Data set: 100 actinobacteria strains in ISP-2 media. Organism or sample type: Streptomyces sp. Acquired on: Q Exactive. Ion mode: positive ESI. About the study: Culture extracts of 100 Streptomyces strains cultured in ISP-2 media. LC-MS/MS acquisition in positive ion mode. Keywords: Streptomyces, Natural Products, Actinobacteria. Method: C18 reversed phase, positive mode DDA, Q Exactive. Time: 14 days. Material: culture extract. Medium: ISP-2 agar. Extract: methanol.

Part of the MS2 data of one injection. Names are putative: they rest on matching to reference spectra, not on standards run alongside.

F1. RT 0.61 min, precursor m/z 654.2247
strong (>30%): 120.0443 [C7H6NO+] 241.0817 [C10H13N2O5+]
medium (5-30%): 130.0498 [C5H8NO3+] 148.0603 [C5H10NO4+] 168.0653 [C8H10NO3+] 196.0603 [C9H10NO4+] 213.0870 [C9H13N2O4+] 214.0711 [C9H12NO5+] 259.0924 [C10H15N2O6+] 277.1029 [C10H17N2O7+] 297.1081 [C13H17N2O6+] 325.1026 343.1135 388.1345 [C15H22N3O9+] 436.1353 [C19H22N3O9+] 454.1453 [C19H24N3O10+] 472.1562 [C19H26N3O11+ (C8H10N2O3 lost)] 517.1769 [C20H29N4O12+ (C7H7NO2 lost)]
weak (<5%): 242.0853 370.1243 [C15H20N3O8+]
Identity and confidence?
Ion C27H36N5O14+, likely [M+H]+ of C27H35N5O14; structure open.
Possible structures for C27H35N5O14 [M+H]+ (probability): Nc1ccc(C(=O)NC(CCC(=O)NC(CCC(=O)NC(CCC(=O)NC(CCC(=O)O)C(=O)O)C(=O)O)C(=O)O)C(=O)O)cc1 (in silico), p=22% | none of these, p=78%

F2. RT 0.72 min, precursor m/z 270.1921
strong (>30%): 211.1440 [C11H19N2O2+ (CH5N3 lost)] 270.1922 [C12H24N5O2+ precursor]
medium (5-30%): 253.1657 [C12H21N4O2+ (NH3 lost)]
weak (<5%): 183.1491 [C10H19N2O+ (C2H5N3O lost)] 210.1602 [C11H20N3O+ (CH4N2O lost)] 212.1473 226.0735 228.1706 [C11H22N3O2+ (CH2N2 lost)] 229.0972
Which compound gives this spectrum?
Ion C12H24N5O2+, likely [M+H]+ of C12H23N5O2; structure open.
Possible structures for C12H23N5O2 [M+H]+ (probability): cyclo(L-Leu-Arg), CC(C)CC1NC(=O)C(CCCNC(=N)N)NC1=O, p=42% | CCC(C)C1NC(=O)C(CCCNC(=N)N)NC1=O (in silico), p=4% | none of these, p=54%

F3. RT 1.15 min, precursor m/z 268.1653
strong (>30%): 209.1282 [C11H17N2O2+ (C2H5NO lost)] 226.1547 [C11H20N3O2+ (C2H2O lost)] 268.1652 [C13H22N3O3+ precursor]
medium (5-30%): 210.1316
What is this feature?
Ion C13H22N3O3+, likely [M+H]+ of C13H21N3O3; structure open.
Possible structures for C13H21N3O3 [M+H]+ (probability): CC(=O)NCCCCC1NC(=O)C2CCCN2C1=O (in silico), p=21% | none of these, p=79%

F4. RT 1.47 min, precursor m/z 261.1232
strong (>30%): 136.0756 [C8H10NO+ (C6H7NO2 lost)] 261.1232 [C14H17N2O3+ precursor]
medium (5-30%): 107.0490 [C7H7O+ (C7H10N2O2 lost)] 155.0814 [C7H11N2O2+ (C7H6O lost)] 233.1283 [C13H17N2O2+ (CO lost)]
weak (<5%): 147.0439 [C9H7O2+ (C5H10N2O lost)]
Best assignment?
C14H16N2O3, [M+H]+: cyclo(tyrosyl-prolyl) or an isomer (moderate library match). O=C1NC(Cc2ccc(O)cc2)C(=O)N2CCCC12

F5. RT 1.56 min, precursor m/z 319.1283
strong (>30%): 211.0864 [C13H11N2O+ (C3H8O4 lost)] 301.1181 [C16H17N2O4+ (H2O lost)] 319.1286 [C16H19N2O5+ precursor]
medium (5-30%): 174.0549 [C10H8NO2+ (C6H11NO3 lost)] 241.0971 [C14H13N2O2+ (C2H6O3 lost)] 265.0968 [C16H13N2O2+ (3 H2O lost)] 283.1074 [C16H15N2O3+ (2 H2O lost)]
weak (<5%): 129.1021 [C6H13N2O+ (C10H6O4 lost)] 130.0649 [C9H8N+ (C7H11NO5 lost)] 136.0757 [C8H10NO+ (C8H9NO4 lost)] 188.0703 [C11H10NO2+ (C5H9NO3 lost)] 199.1151 212.0898 233.0918 [C12H13N2O3+ (C4H6O2 lost)] 244.1655 247.0861 [C16H11N2O+ (H8O4 lost)] 255.1126 [C15H15N2O2+ (CH2O2 + H2O lost)] 285.0867 [C15H13N2O4+ (CH6O lost)] 302.1205
Best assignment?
Ion C16H19N2O5+, likely [M+H]+ of C16H18N2O5; structure open.
Possible structures for C16H18N2O5 [M+H]+ (probability): 1-(1H-perimidin-2-yl)pentane-1,2,3,4,5-pentol, OCC(O)C(O)C(O)C(O)C1=Nc2cccc3cccc(c23)N1, p=16% | 1-(9H-pyrido[3,4-b]indol-1-yl)pentane-1,2,3,4,5-pentol, OCC(O)C(O)C(O)C(O)c1nccc2c1[nH]c1ccccc12 (in silico), p=13% | 1-(1H-benzo[f]benzimidazol-2-yl)pentane-1,2,3,4,5-pentol, OCC(O)C(O)C(O)C(O)c1nc2cc3ccccc3cc2[nH]1, p=13% | OCc1cc2c([nH]c3ccccc32)c(C(O)C(O)C(O)CO)n1, p=6% | none of these, p=52%

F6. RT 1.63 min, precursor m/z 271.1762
strong (>30%): 271.1763 [C12H23N4O3+ precursor]
medium (5-30%): 225.1232 [C11H17N2O3+ (CH6N2 lost)] 228.1705 [C11H22N3O2+ (HNCO lost)]
weak (<5%): 112.0868 [C5H10N3+ (C7H13NO3 lost)] 123.0803 [C8H11O+ (C4H12N4O2 lost)] 158.0923 [C6H12N3O2+ (C6H11NO lost)] 168.0654 [C8H10NO3+ (C4H13N3 lost)] 199.0532 208.1448 [C11H18N3O+ (CH5NO2 lost)] 210.1122 [C11H16NO3+ (CH7N3 lost)] 210.1600 [C11H20N3O+ (CH3NO2 lost)] 225.1708 [C11H21N4O+ (CH2O2 lost)] 226.1074 226.1267 254.1497 [C12H20N3O3+ (NH3 lost)]
Identity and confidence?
Ion C12H23N4O3+, likely [M+H]+ of C12H22N4O3; structure open. Class: Carboxylic acids and derivatives.

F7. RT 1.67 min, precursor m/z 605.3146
strong (>30%): 129.1021 [C6H13N2O+] 260.1966 [C12H26N3O3+] 605.3143 [C25H45N6O11+ precursor]
medium (5-30%): 213.0866 [C9H13N2O4+] 217.0820 [C8H13N2O5+] 226.1185 [C10H16N3O3+] 244.1290 [C10H18N3O4+] 310.1032 [C13H16N3O6+] 327.1659 328.1135 345.1766 375.2234 [C16H31N4O6+] 492.2294 [C19H34N5O10+ (C6H11NO lost)] 587.3051 [C25H43N6O10+ (H2O lost)]
weak (<5%): 130.0497 [C5H8NO3+] 147.1128 [C6H15N2O2+] 195.0760 [C9H11N2O3+] 243.1705 [C12H23N2O3+] 438.1974 [C18H32NO11+ (C7H13N5 lost)]
Annotation?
Ion C25H45N6O11+, likely [M+H]+ of C25H44N6O11; structure open.

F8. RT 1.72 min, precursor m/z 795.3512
strong (>30%): 120.0807 [C8H10N+] 276.1553 392.1448 795.3511 [C34H51N8O14+ precursor]
medium (5-30%): 101.0709 [C4H9N2O+] 129.1021 [C6H13N2O+] 227.0661 [C9H11N2O5+] 235.1075 [C12H15N2O3+] 239.1501 240.1341 [C11H18N3O3+] 257.1607 [C11H21N4O3+] 259.1288 263.1027 276.1342 [C14H18N3O3+] 364.1500 373.1509 386.2024 387.1853 391.1609 551.2814 666.3085 [C29H44N7O11+ (C5H7NO3 lost)] 778.3261 [C34H48N7O14+ (NH3 lost)]
Annotation?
Ion C34H51N8O14+, likely [M+H]+ of C34H50N8O14; structure open.
